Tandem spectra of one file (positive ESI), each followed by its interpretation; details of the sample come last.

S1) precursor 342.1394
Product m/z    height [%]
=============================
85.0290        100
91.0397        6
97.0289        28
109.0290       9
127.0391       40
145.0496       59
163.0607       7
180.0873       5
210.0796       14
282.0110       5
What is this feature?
Likely formula C12H20O10 ([M+NH4]+, ion C12H24NO10+). Confidence 0.99. Retention 1.6 min.
Ranked candidates for C12H20O10 [M+NH4]+: OCC1OC(OC2(CO)OC3COC2C3O)C(O)C(O)C1O 5%; OCC1OC(OC2C3COC(O3)C(O)C2O)C(O)C(O)C1O 5%; OCC1OC2OC3C(OC(CO)C(O)C3O)OC2C(O)C1O 4%; something else 86%
Peaks: m/z 85.0290 C4H5O2+; m/z 91.0397 C3H7O3+; m/z 97.0289 C5H5O2+; m/z 109.0290 C6H5O2+; m/z 127.0391 C6H7O3+; m/z 145.0496 C6H9O4+; m/z 163.0607 C6H11O5+; m/z 180.0873 C6H14NO5+

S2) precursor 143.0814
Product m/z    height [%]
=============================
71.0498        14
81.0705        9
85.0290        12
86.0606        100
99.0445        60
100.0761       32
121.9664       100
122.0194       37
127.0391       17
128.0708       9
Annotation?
Composition C6H11N2O2+; not identified further. Confidence 0.97. Retention 2.3 min.
Peaks: m/z 71.0498 C4H7O+ (C2H4N2O lost); m/z 85.0290 C4H5O2+ (C2H6N2 lost); m/z 86.0606 C4H8NO+ (C2H3NO lost); m/z 99.0445 C5H7O2+ (CH4N2 lost); m/z 100.0761 C5H10NO+ (HNCO lost)

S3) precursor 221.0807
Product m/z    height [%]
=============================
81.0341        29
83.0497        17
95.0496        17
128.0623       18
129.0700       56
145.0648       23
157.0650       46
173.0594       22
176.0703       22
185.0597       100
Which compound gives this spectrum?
Composition C12H13O4+; not identified further. Confidence 1.00. Retention 3.4 min.
Peaks: m/z 81.0341 C5H5O+; m/z 83.0497 C5H7O+; m/z 95.0496 C6H7O+; m/z 128.0623 C10H8+•; m/z 129.0700 C10H9+ (C2H4O4 lost); m/z 145.0648 C10H9O+ (C2H4O3 lost); m/z 157.0650 C11H9O+ (CH2O2 + H2O lost); m/z 173.0594 C11H9O2+ (CH4O2 lost); m/z 185.0597 C12H9O2+ (2 H2O lost)

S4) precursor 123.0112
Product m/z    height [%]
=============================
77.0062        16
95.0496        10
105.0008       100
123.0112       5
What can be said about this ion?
Likely formula C3H6O3S ([M+H]+, ion C3H7O3S+). Confidence 0.97. Retention 3.5 min.
Peaks: m/z 77.0062 C2H5OS+ (CH2O2 lost); m/z 105.0008 C3H5O2S+ (H2O lost); m/z 123.0112 precursor

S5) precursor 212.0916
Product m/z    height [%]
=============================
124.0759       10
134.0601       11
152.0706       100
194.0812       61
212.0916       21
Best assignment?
Likely formula C10H13NO4 ([M+H]+, ion C10H14NO4+). Confidence 0.97. Retention 3.3 min.
Ranked candidates for C10H13NO4 [M+H]+: CC(=O)OCc1c(CO)cnc(C)c1O 8%; CC(=O)OCc1cnc(C)c(O)c1CO (in silico) 3%; something else 89%
Peaks: m/z 124.0759 C7H10NO+ (C3H4O3 lost); m/z 134.0601 C8H8NO+ (C2H6O3 lost); m/z 152.0706 C8H10NO2+ (C2H4O2 lost); m/z 194.0812 C10H12NO3+ (H2O lost); m/z 212.0916 precursor

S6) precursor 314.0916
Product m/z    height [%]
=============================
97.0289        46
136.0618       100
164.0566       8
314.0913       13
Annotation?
5'-Deoxy-5'-(methylsulfinyl)adenosine, C11H15N5O4S, [M+H]+, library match (level 2). SMILES C1(O)C(O)C(CS(C)=O)OC1n1cnc2c(N)ncnc21 A positional isomer or stereoisomer could give the same spectrum. Class: 5'-deoxyribonucleosides. Retention 2.3 min.
Peaks: m/z 97.0289 C5H5O2+; m/z 136.0618 C5H6N5+ protonated adenine; m/z 164.0566 C6H6N5O+; m/z 314.0913 precursor

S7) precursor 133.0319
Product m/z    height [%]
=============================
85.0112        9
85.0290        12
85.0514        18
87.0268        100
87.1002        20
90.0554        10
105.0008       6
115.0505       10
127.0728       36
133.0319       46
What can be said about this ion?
Likely formula C5H8O2S ([M+H]+, ion C5H9O2S+). Confidence 0.92. Retention 1.7 min.
Ranked candidates for C5H8O2S [M+H]+: 3-methylsulfanyloxolan-2-one, CSC1CCOC1=O 49%; C=CCOC(=O)SC (in silico) 4%; something else 47%
Peaks: m/z 85.0112 C4H5S+ (CH4O2 lost); m/z 85.0290 C4H5O2+ (CH4S lost); m/z 87.0268 C4H7S+ (CH2O2 lost); m/z 105.0008 C3H5O2S+ (C2H4 lost); m/z 133.0319 precursor

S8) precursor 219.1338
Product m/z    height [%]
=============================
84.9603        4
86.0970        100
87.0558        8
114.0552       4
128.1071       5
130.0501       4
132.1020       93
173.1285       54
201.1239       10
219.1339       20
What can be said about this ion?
[M+H]+ of C9H18N2O4. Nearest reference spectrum Serylleucine, CC(C)CC(NC(=O)C(N)CO)C(=O)O; the fit is partial, so an isomer is as likely. Class: Organic acids and derivatives > Carboxylic acids and derivatives. Retention 2.8 min.
Peaks: m/z 86.0970 C5H12N+; m/z 87.0558 C3H7N2O+; m/z 132.1020 C6H14NO2+ (C3H5NO2 lost); m/z 173.1285 C8H17N2O2+ (CH2O2 lost); m/z 201.1239 C9H17N2O3+ (H2O lost); m/z 219.1339 precursor

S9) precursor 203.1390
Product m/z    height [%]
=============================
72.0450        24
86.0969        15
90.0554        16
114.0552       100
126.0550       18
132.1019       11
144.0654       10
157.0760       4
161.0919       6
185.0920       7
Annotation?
Likely formula C9H18N2O3 ([M+H]+, ion C9H19N2O3+). Confidence 0.87. Retention 2.7 min.
Peaks: m/z 72.0450 C3H6NO+; m/z 86.0969 C5H12N+; m/z 90.0554 C3H8NO2+; m/z 114.0552 C5H8NO2+ (C4H11NO lost); m/z 126.0550 C6H8NO2+ (C3H11NO lost); m/z 132.1019 C6H14NO2+ (C3H5NO lost); m/z 144.0654 C6H10NO3+ (C3H9N lost); m/z 161.0919 C6H13N2O3+ (C3H6 lost)

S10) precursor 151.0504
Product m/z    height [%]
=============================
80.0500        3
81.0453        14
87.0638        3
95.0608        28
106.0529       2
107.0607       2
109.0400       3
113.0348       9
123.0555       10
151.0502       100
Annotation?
Likely formula C7H6N2O2 ([M+H]+, ion C7H7N2O2+). Likely class: Azoles. Confidence 0.70. Retention 1.9 min.
Ranked candidates for C7H6N2O2 [M+H]+: prop-2-ynyl 1H-imidazole-5-carboxylate, C#CCOC(=O)c1cnc[nH]1 21%; prop-2-ynyl 1H-imidazole-2-carboxylate, C#CCOC(=O)c1ncc[nH]1 11%; prop-2-ynyl 1H-pyrazole-5-carboxylate, C#CCOC(=O)c1ccn[nH]1 6%; something else 62%
Peaks: m/z 80.0500 C5H6N+ (C2HNO2 lost); m/z 81.0453 C4H5N2+ (C3H2O2 lost); m/z 95.0608 C5H7N2+ (C2O2 lost); m/z 107.0607 C6H7N2+ (CO2 lost); m/z 109.0400 C5H5N2O+ (C2H2O lost); m/z 113.0348 C4H5N2O2+ (C3H2 lost); m/z 123.0555 C6H7N2O+ (CO lost); m/z 151.0502 precursor

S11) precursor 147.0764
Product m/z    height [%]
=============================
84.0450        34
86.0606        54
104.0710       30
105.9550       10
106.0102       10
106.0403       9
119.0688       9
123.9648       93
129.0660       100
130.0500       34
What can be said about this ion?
Likely formula C5H10N2O3 ([M+H]+, ion C5H11N2O3+). Confidence 0.94. Retention 2.5 min.
Ranked candidates for C5H10N2O3 [M+H]+: beta-Ureidoisobutyric acid, CC(CNC(N)=O)C(=O)O 17%; 5,6-dihydroxy-1,3-diazepan-2-one, O=C1NCC(O)C(O)CN1 6%; something else 77%
Peaks: m/z 84.0450 C4H6NO+ (CH5NO2 lost); m/z 86.0606 C4H8NO+ (CH3NO2 lost); m/z 104.0710 C4H10NO2+ (HNCO lost); m/z 129.0660 C5H9N2O2+ (H2O lost); m/z 130.0500 C5H8NO3+ (NH3 lost)

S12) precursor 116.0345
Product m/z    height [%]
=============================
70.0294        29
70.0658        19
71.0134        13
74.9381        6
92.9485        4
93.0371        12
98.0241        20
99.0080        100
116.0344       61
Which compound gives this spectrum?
Likely formula C4H5NO3 ([M+H]+, ion C4H6NO3+). Confidence 0.96. Retention 2.6 min.
Ranked candidates for C4H5NO3 [M+H]+: Maleamic acid, NC(=O)C=CC(=O)O 35%; 1H-pyrrole-2,3,5-triol, Oc1cc(O)c(O)[nH]1 4%; 4-hydroxy-2-oxobut-3-enamide, NC(=O)C(=O)C=CO 4%; something else 57%
Peaks: m/z 70.0294 C3H4NO+ (CH2O2 lost); m/z 71.0134 C3H3O2+ (CH3NO lost); m/z 98.0241 C4H4NO2+ (H2O lost); m/z 99.0080 C4H3O3+ (NH3 lost); m/z 116.0344 precursor

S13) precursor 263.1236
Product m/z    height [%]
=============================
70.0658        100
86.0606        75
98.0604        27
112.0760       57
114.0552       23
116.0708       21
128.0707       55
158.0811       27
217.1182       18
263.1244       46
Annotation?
Likely formula C10H18N2O6 ([M+H]+, ion C10H19N2O6+). Likely class: Carboxylic acids and derivatives. Confidence 0.99. Retention 1.9 min.
Peaks: m/z 70.0658 C4H8N+; m/z 86.0606 C4H8NO+; m/z 98.0604 C5H8NO+; m/z 112.0760 C6H10NO+; m/z 114.0552 C5H8NO2+; m/z 116.0708 C5H10NO2+; m/z 128.0707 C6H10NO2+; m/z 158.0811 C7H12NO3+; m/z 217.1182 C9H17N2O4+ (CH2O2 lost); m/z 263.1244 precursor

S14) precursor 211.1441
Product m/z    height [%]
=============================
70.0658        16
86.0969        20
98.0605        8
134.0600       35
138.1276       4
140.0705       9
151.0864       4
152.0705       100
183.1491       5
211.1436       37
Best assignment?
Composition C11H19N2O2+; not identified further. Likely class: Carboxylic acids and derivatives. Confidence 1.00. Retention 2.3 min.
Peaks: m/z 70.0658 C4H8N+; m/z 86.0969 C5H12N+; m/z 98.0605 C5H8NO+; m/z 134.0600 C8H8NO+ (C3H11NO lost); m/z 138.1276 C9H16N+ (C2H3NO2 lost); m/z 140.0705 C7H10NO2+ (C4H9N lost); m/z 151.0864 C8H11N2O+ (C3H8O lost); m/z 152.0705 C8H10NO2+ (C3H9N lost); m/z 183.1491 C10H19N2O+ (CO lost); m/z 211.1436 precursor

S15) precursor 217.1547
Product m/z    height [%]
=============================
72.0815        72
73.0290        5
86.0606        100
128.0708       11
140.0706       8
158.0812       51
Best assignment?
Likely formula C10H20N2O3 ([M+H]+, ion C10H21N2O3+). Likely class: Carboxylic acids and derivatives. Confidence 0.97. Retention 2.1 min.
Peaks: m/z 72.0815 C4H10N+; m/z 73.0290 C3H5O2+; m/z 86.0606 C4H8NO+; m/z 128.0708 C6H10NO2+ (C4H11NO lost); m/z 140.0706 C7H10NO2+ (C3H11NO lost); m/z 158.0812 C7H12NO3+ (C3H9N lost)

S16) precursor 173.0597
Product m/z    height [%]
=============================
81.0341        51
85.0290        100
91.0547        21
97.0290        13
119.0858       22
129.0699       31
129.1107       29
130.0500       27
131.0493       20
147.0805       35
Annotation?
Composition C11H9O2+; not identified further. Confidence 0.99. Retention 3.4 min.
Peaks: m/z 81.0341 C5H5O+ (C6H4O lost); m/z 85.0290 C4H5O2+ (C7H4 lost); m/z 91.0547 C7H7+ (C4H2O2 lost); m/z 97.0290 C5H5O2+ (C6H4 lost); m/z 129.0699 C10H9+ (CO2 lost); m/z 131.0493 C9H7O+ (C2H2O lost)

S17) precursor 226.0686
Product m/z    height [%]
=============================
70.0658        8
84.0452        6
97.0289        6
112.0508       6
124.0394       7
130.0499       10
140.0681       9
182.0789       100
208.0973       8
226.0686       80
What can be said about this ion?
Likely formula C8H13NO5 ([M+Na]+, ion C8H13NNaO5+). Confidence 0.98. Retention 3.1 min.
Ranked candidates for C8H13NO5 [M+Na]+: 2-[(2-carboxyacetyl)amino]-3-methylbutanoic acid, CC(C)C(NC(=O)CC(=O)O)C(=O)O 49%; something else 51%
Peaks: m/z 70.0658 C4H8N+; m/z 84.0452 C4H6NO+; m/z 97.0289 C5H5O2+; m/z 124.0394 C6H6NO2+; m/z 130.0499 C5H8NO3+ (C3H5NaO2 lost); m/z 140.0681 C5H11NNaO2+ (C3H2O3 lost); m/z 182.0789 C7H13NNaO3+ (CO2 lost); m/z 226.0686 precursor

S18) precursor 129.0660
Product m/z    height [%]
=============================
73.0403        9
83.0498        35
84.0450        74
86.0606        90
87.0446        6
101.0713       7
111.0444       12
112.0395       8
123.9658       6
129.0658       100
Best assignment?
Likely formula C5H8N2O2 ([M+H]+, ion C5H9N2O2+). Confidence 0.95. Retention 2.8 min.
Peaks: m/z 73.0403 C2H5N2O+ (C3H4O lost); m/z 84.0450 C4H6NO+ (CH3NO lost); m/z 86.0606 C4H8NO+ (HNCO lost); m/z 87.0446 C4H7O2+ (CH2N2 lost); m/z 101.0713 C4H9N2O+ (CO lost); m/z 112.0395 C5H6NO2+ (NH3 lost); m/z 129.0658 precursor

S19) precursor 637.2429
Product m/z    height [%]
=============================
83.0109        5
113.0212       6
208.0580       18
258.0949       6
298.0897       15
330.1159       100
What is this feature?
Composition C24H42N2NaO16+; not identified further. Likely class: Organooxygen compounds. Confidence 0.96. Retention 3.0 min.
Peaks: m/z 83.0109 C2H4NaO2+; m/z 113.0212 C3H6NaO3+; m/z 208.0580 C8H11NNaO4+; m/z 258.0949 C9H17NNaO6+; m/z 298.0897 C11H17NNaO7+; m/z 330.1159 C12H21NNaO8+

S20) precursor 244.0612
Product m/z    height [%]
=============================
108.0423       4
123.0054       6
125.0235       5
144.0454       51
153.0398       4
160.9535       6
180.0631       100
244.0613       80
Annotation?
Likely formula C8H15NO4S ([M+Na]+, ion C8H15NNaO4S+). Likely class: Fatty Acyls. Confidence 0.99. Retention 2.7 min.
Peaks: m/z 108.0423 C4H7NNaO+; m/z 123.0054 C4H4NaO3+; m/z 125.0235 C6H5O3+; m/z 144.0454 C4H11NNaOS+; m/z 180.0631 C7H11NNaO3+ (CH4OS lost); m/z 244.0613 precursor

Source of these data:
Sample origin: Streptomyces scabies
Mass spectrometer: Q Exactive
Sample: extract: methanol; genotype: wild type; medium: MYM
Study: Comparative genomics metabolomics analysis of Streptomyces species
